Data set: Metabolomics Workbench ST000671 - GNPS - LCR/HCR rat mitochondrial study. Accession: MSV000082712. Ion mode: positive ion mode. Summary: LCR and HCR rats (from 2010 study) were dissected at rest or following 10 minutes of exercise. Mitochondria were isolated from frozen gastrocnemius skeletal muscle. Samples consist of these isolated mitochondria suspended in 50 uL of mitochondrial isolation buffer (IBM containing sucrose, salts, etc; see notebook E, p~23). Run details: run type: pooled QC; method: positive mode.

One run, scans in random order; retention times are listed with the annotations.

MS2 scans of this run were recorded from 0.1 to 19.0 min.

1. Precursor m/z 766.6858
# Big peaks, over 50%
766.6907 [precursor]
# Mid-size peaks, 15 to 50%
493.4233 [C31H57O4+] 495.4429 [C31H59O4+] 521.4559 [C33H61O4+] 651.5338
# Small peaks, up to 15%
311.2397 341.3051 [C21H41O3+] 387.2910 [C25H39O3+] 465.3950 [C29H53O4+] 467.4100 [C29H55O4+] 523.4721 [C33H63O4+] 549.4887 [C35H65O4+] 577.5143 581.5386 605.5457 625.5190 748.7480 749.5077
Assignment: triacylglycerol; TG 44:1; C47H88O6; [M+NH4]+. Sum composition; the individual chains are not resolved. RT = 9.83 min

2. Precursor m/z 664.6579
# Big peaks, over 50%
646.6486 [C43H84NO2+ (H2O lost)] 647.4349
# Mid-size peaks, 15 to 50%
264.2691 [C18H34N+] 277.2169 [C18H29O2+] 664.6575 [precursor]
# Small peaks, up to 15%
89.0611 133.0865 177.1117 233.1918 321.2428 496.2742 535.3104 552.3407 603.4036 628.6295 628.6486 629.5327 662.3423
Assignment: C43H86NO3+; most likely C43H85NO3 as [M+H]+. No structure assigned. Likely class: Sphingolipids. Estimated probability 0.96. RT = 9.05 min

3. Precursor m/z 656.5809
# Big peaks, over 50%
439.3776 [C27H51O4+] 656.5814 [precursor]
# Mid-size peaks, 15 to 50%
383.3104 495.4442
# Small peaks, up to 15%
57.0749 183.1735 252.9853 281.0106 309.0561 337.0831 411.3431 413.2595 467.4144 495.4066 523.4827 579.5309 591.3782 621.4171
Assignment: [M+NH4]+ of TG 36:0, C39H74O6 (rule-based lipid annotation). Sum composition; the individual chains are not resolved. RT = 8.70 min

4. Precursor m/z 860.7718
# Big peaks, over 50%
860.7681 [precursor]
# Mid-size peaks, 15 to 50%
563.5018 [C36H67O4+]
# Small peaks, up to 15%
263.2352 313.2791 561.4872 [C36H65O4+] 565.5159 573.4874 [C37H65O4+] 575.5013 [C37H67O4+] 577.5018 577.5220 [C37H69O4+] 587.4991 589.5190 [C38H69O4+] 601.5167 [C39H69O4+] 603.5192 603.5549 825.7225 843.7449 [C54H99O6+ (NH3 lost)]
Assignment: Level 3: TG 51:3 | C54H98O6 | [M+NH4]+. RT = 10.29 min

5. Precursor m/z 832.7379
# Big peaks, over 50%
832.7412 [precursor]
# Mid-size peaks, 15 to 50%
575.4965 814.8050
# Small peaks, up to 15%
184.0728 264.2653 530.5338 533.4684 535.4692 537.4864 [C34H65O4+] 547.4736 [C35H63O4+] 549.4900 [C35H65O4+] 561.4852 [C36H65O4+] 573.4832 649.5092 649.5345 814.7592 815.6964 824.0180
Assignment: Lipid: TG 49:3 (C52H94O6, [M+NH4]+). RT = 10.09 min

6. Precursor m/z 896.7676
# Big peaks, over 50%
896.7700 [precursor]
# Mid-size peaks, 15 to 50%
551.5032 [C35H67O4+] 623.5024 [C41H67O4+]
# Small peaks, up to 15%
239.2351 293.2250 311.2350 313.2751 [C19H37O3+] 595.4735 861.7424 879.7482 [C57H99O6+ (NH3 lost)]
Assignment: Level 3: TG 54:6 | C57H98O6 | [M+NH4]+. RT = 10.25 min

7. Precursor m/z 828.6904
# Big peaks, over 50%
810.6807 [C48H92NO8+ (H2O lost)]
# Mid-size peaks, 15 to 50%
630.6182 [C42H80NO2+] 648.6293 [C42H82NO3+] 828.6879 [precursor]
# Small peaks, up to 15%
184.0765 197.0825 252.2636 252.2764 264.2680 [C18H34N+] 384.3799 618.6051 618.6296 632.6190 632.6447 645.4855 666.6395 769.4774 793.6226
Assignment: C48H94NO9+; most likely C48H93NO9 as [M+H]+. No structure assigned. Likely class: Sphingolipids. Estimated probability 0.98. RT = 8.20 min

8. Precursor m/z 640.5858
# Big peaks, over 50%
339.2896 [C21H39O3+] 605.5511 [C39H73O4+ (H2O + NH3 lost)] 640.5881 [precursor]
# Mid-size peaks, 15 to 50%
341.3062 [C21H41O3+]
# Small peaks, up to 15%
313.2779 367.3188 623.5543 623.5760
Assignment: Fragments are those of a diacylglycerol. Mass fits DG 18:0_18:1, C39H74O5, as [M+NH4]+. Double-bond positions are not determined. RT = 8.44 min

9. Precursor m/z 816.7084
# Big peaks, over 50%
816.7065 [precursor]
# Small peaks, up to 15%
184.0735 [C9H12O4+•] 517.4250 [C33H57O4+] 519.4407 [C33H59O4+] 521.4550 [C33H61O4+] 543.4387 [C35H59O4+] 545.4517 547.4761 571.4709 [C37H63O4+] 573.4848 575.5056 [C37H67O4+] 601.5101 [C38H67NO4+•] 601.5300 675.5271 758.5735 782.5660 798.5621 799.6762
Assignment: Level 4: C51H94NO6+. RT = 9.73 min

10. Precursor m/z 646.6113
# Big peaks, over 50%
628.6013 [C42H78NO2+ (H2O lost)]
# Mid-size peaks, 15 to 50%
262.2523 [C18H32N+] 646.6178 [precursor]
# Small peaks, up to 15%
250.2632 264.2705 280.2644 282.2746 361.2648 387.2796 598.5940 [C41H76NO+ (CH4O2 lost)] 610.5854 610.5999 610.6115 611.5228 611.5402 629.5538
Assignment: C42H80NO3+; most likely C42H79NO3 as [M+H]+. No structure assigned. Likely class: Sphingolipids. Estimated probability 0.98. RT = 8.11 min

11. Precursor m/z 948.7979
# Big peaks, over 50%
948.8021 [precursor]
# Mid-size peaks, 15 to 50%
603.5349 [C39H71O4+]
# Small peaks, up to 15%
265.2519 293.2267 [C22H29+] 311.2366 313.2620 337.2672 339.2907 [C21H39O3+] 601.5159 625.5291 627.5392 647.5051 [C43H67O4+] 649.5195 [C43H69O4+] 651.5388 [C43H71O4+] 653.5662 913.7413 913.7761 931.7742 [C61H103O6+ (NH3 lost)]
Assignment: Level 3: TG 58:8 | C61H102O6 | [M+NH4]+. RT = 10.27 min

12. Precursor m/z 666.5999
# Big peaks, over 50%
631.5696 [C41H75O4+ (H2O + NH3 lost)] 666.6084 [precursor]
# Mid-size peaks, 15 to 50%
339.2873 341.3067 [C21H41O3+] 367.3204 [C23H43O3+]
# Small peaks, up to 15%
134.0933 135.1140 184.0663 277.2192 311.2939 [C20H39O2+] 313.2636 337.2674 365.3098 369.3399 631.6117 649.4485 649.4910 649.5834
Assignment: DG 38:2, C41H76O5, [M+NH4]+; diacylglycerol by its class-specific fragments. RT = 8.49 min

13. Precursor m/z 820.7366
# Big peaks, over 50%
820.7369 [precursor]
# Mid-size peaks, 15 to 50%
547.4741 [C35H63O4+] 549.4893 [C35H65O4+]
# Small peaks, up to 15%
184.0754 313.2856 521.4549 [C33H61O4+] 523.4679 523.4902 535.4821 547.4429 551.5031 [C35H67O4+] 561.4871 [C36H65O4+] 575.5044 [C37H67O4+] 577.5180 [C37H69O4+] 603.5178 762.6011 803.5861 803.7295
Assignment: Level 3: TG 48:2 | C51H94O6 | [M+NH4]+. RT = 10.17 min

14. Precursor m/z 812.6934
# Big peaks, over 50%
794.6861 [C48H92NO7+ (H2O lost)] 812.6943 [precursor]
# Mid-size peaks, 15 to 50%
264.2684 [C18H34N+] 632.6333 [C42H82NO2+]
# Small peaks, up to 15%
184.0735 [C9H12O4+•] 185.0832 197.0823 282.2820 511.4171 551.3242 602.6230 614.6245 [C42H80NO+] 627.5419 650.6447 [C42H84NO3+] 753.4504 753.5376 794.5900
Assignment: C48H94NO8+; most likely C48H93NO8 as [M+H]+. No structure assigned. Likely class: Sphingolipids. Estimated probability 0.99. RT = 8.36 min

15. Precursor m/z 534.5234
# Big peaks, over 50%
534.5237 [precursor]
# Mid-size peaks, 15 to 50%
264.2685 [C18H34N+] 517.3625
# Small peaks, up to 15%
88.1138 133.0854 143.1180 252.2685 [C17H34N+] 277.2157 [C18H29O2+] 278.2199 279.2247 282.2744 294.2805 [C19H36NO+] 404.2530 405.2383 439.1241 504.5204 516.5163 [C35H66NO+ (H2O lost)] 517.4166
Assignment: ceramide; Cer 18:1;O2/17:0; C35H69NO3; [M+H-H2O]+. Double-bond positions are not determined. RT = 8.54 min

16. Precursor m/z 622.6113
# Big peaks, over 50%
604.6007 [C40H78NO2+ (H2O lost)] 622.6099 [precursor]
# Mid-size peaks, 15 to 50%
264.2717 337.2768 604.4162
# Small peaks, up to 15%
89.0618 279.2109 282.2767 605.4318
Assignment: C40H80NO3+; most likely C40H79NO3 as [M+H]+. No structure assigned. Likely class: Sphingolipids. Estimated probability 0.95. RT = 8.48 min

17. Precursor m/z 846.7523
# Big peaks, over 50%
846.7534 [precursor]
# Mid-size peaks, 15 to 50%
547.4715 [C35H63O4+] 549.4875 [C35H65O4+] 573.4869 [C37H65O4+] 575.5029 [C37H67O4+] 601.5178 [C39H69O4+]
# Small peaks, up to 15%
263.2369 313.2743 551.5020 577.5184 603.5348 811.7206 829.7255 [C53H97O6+ (NH3 lost)]
Assignment: Level 3: TG 50:3 | C53H96O6 | [M+NH4]+. RT = 10.14 min

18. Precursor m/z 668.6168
# Big peaks, over 50%
633.5786
# Mid-size peaks, 15 to 50%
369.3380 [C23H45O3+] 369.3502
# Small peaks, up to 15%
339.2891 [C21H39O3+] 341.3160 395.3455
Assignment: Lipid: DG 18:1_20:0 (C41H78O5, [M+NH4]+). Chain lengths come from the fragments; sn-positions and double-bond positions are open. RT = 8.88 min

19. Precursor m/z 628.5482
# Big peaks, over 50%
628.5527 [precursor]
# Mid-size peaks, 15 to 50%
383.3175 [C23H43O4+] 411.3483 [C25H47O4+] 467.4085 [C29H55O4+]
# Small peaks, up to 15%
83.0824 109.1017 183.1716 211.2067 355.2851 [C21H39O4+] 439.3565 439.3770 [C27H51O4+] 495.4351 495.4602 523.4814 546.3566 551.4887 593.5370 611.5698
Assignment: [M+NH4]+ of TG 34:0, C37H70O6 (rule-based lipid annotation). RT = 8.27 min

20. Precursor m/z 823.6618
# Big peaks, over 50%
823.6619 [precursor]
# Mid-size peaks, 15 to 50%
764.5936 [C43H84NNaO6P+ (C3H9N lost)]
# Small peaks, up to 15%
640.6033
Assignment: Lipid SM 41:1;O2 (C46H93N2O6P, [M+Na]+); chains and positions are not fixed. Estimated probability 0.95. RT = 8.13 min

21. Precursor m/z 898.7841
# Big peaks, over 50%
601.5186 [C39H69O4+] 898.7851 [precursor]
# Mid-size peaks, 15 to 50%
599.5034 [C39H67O4+] 881.7592 [C57H101O6+ (NH3 lost)]
# Small peaks, up to 15%
263.2372 265.2526 337.2740 339.2899 603.5352 863.7473 895.9101
Assignment: Level 3: TG 54:5 | C57H100O6 | [M+NH4]+. RT = 10.22 min

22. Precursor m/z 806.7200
# Big peaks, over 50%
184.0739 806.7202 [precursor]
# Mid-size peaks, 15 to 50%
533.4622 535.4721 [C34H63O4+] 547.4702 [C35H63O4+]
# Small peaks, up to 15%
509.4593 [C32H61O4+] 521.4609 549.4968 561.4922 563.4988 575.5096 665.5273 721.4634 743.4674 747.4887 748.4858 748.5157 788.5199
Assignment: Lipid: TG 47:2 (C50H92O6, [M+NH4]+). RT = 9.99 min

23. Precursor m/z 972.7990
# Big peaks, over 50%
972.8022 [precursor]
# Small peaks, up to 15%
385.2729 [C25H37O3+] 545.5073 [C40H65+] 623.5144 [C37H69NO6+•] 625.5176 [C41H69O4+] 627.5378 649.5109 651.5430 [C39H73NO6+•] 699.5118 699.5388 [C47H71O4+] 846.5760 847.5640 903.6956 903.7419 [C59H99O6+ (C4H7N lost)] 907.6415 937.6768 937.7460 955.7907
Assignment: The ion is C63H106NO6+. Estimated probability 1.00. RT = 10.24 min

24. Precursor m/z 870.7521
# Big peaks, over 50%
870.7531 [precursor]
# Mid-size peaks, 15 to 50%
573.4882 [C37H65O4+] 575.5005 597.4858 [C39H65O4+]
# Small peaks, up to 15%
261.2209 [C18H29O+] 263.2381 523.4628 549.4741 565.8102 571.4686 577.5245 599.4910 599.5126 601.5106 613.8954 783.5833 835.7217 [C55H95O5+ (H2O + NH3 lost)] 853.7235
Assignment: [M+NH4]+ of TG 52:5, C55H96O6 (rule-based lipid annotation). Only the total of carbons and double bonds is known. RT = 10.05 min

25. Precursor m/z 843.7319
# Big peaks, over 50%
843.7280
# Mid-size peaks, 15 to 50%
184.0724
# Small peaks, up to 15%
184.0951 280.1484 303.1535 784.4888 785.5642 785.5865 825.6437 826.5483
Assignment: SM 44:1;O2, C49H99N2O6P, [M+H]+; sphingomyelin by its class-specific fragments. RT = 8.95 min

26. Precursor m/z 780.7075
# Big peaks, over 50%
780.7092 [precursor]
# Mid-size peaks, 15 to 50%
184.0715 507.4502 509.4505 521.4571 [C33H61O4+] 523.4713 [C33H63O4+] 535.4616 [C33H61NO4+•] 597.4849 597.5008 721.4687
# Small peaks, up to 15%
481.4197 507.4334 535.4909 537.4969 575.5037 721.5051 745.6115 745.6363
Assignment: Formula only (level 4): ion C48H94NO6+; adduct uncertain. RT = 9.96 min

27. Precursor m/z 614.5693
# Big peaks, over 50%
579.5344 [C37H71O4+ (H2O + NH3 lost)]
# Mid-size peaks, 15 to 50%
313.2741 [C19H37O3+] 341.3051 [C21H41O3+] 614.5750 [precursor]
# Small peaks, up to 15%
100.1113 327.2928 577.6855 597.5354 597.5565
Assignment: Head-group and chain ions give diacylglycerol: DG 16:0_18:0, C37H72O5, [M+NH4]+. RT = 8.40 min
